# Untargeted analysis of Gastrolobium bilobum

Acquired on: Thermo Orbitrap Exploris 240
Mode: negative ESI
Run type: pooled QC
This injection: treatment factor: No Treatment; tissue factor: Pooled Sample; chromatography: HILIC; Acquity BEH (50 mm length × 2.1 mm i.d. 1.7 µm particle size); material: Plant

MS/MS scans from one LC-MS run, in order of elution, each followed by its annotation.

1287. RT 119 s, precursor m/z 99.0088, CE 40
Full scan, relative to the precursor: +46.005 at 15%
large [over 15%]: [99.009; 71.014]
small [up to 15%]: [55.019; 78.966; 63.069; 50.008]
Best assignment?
Ion formula C4H3O3-; adduct and structure open. Estimated probability 1.00.
Peaks: 55.019 = C3H3O- loss of CO2; 71.014 = C3H3O2- loss of CO; 99.009 = C4H3O3- precursor

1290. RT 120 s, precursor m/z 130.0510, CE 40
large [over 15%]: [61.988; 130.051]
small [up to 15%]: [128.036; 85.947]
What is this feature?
Ion formula C5H8NO3-; adduct and structure open. Estimated probability 1.00.

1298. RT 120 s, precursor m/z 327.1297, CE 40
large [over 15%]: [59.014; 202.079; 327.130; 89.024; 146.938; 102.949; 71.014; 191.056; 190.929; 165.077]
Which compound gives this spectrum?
Ion formula C12H23O10-; adduct and structure open. Estimated probability 0.97.
Peaks: 59.014 = C2H3O2-; 71.014 = C3H3O2-; 89.024 = C3H5O3-; 165.077 = C6H13O5- loss of C6H10O5; 191.056 = C7H11O6- loss of C5H12O4; 327.130 = C12H23O10- precursor

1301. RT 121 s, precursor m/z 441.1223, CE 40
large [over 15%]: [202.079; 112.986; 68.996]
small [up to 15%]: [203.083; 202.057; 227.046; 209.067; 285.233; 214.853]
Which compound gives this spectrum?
Ion formula C14H24F3O12-; adduct and structure open. Another ion of the same compound would help confirm this. Estimated probability 0.95.
Peaks: 68.996 = CF3-; 112.986 = C2F3O2-

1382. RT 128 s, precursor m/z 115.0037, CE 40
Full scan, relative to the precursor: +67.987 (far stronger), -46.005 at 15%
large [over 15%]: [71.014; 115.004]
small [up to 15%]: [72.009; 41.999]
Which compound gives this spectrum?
Ion formula C4H3O4-; adduct and structure open. Estimated probability 1.00.
Peaks: 71.014 = C3H3O2- loss of CO2; 115.004 = C4H3O4- precursor
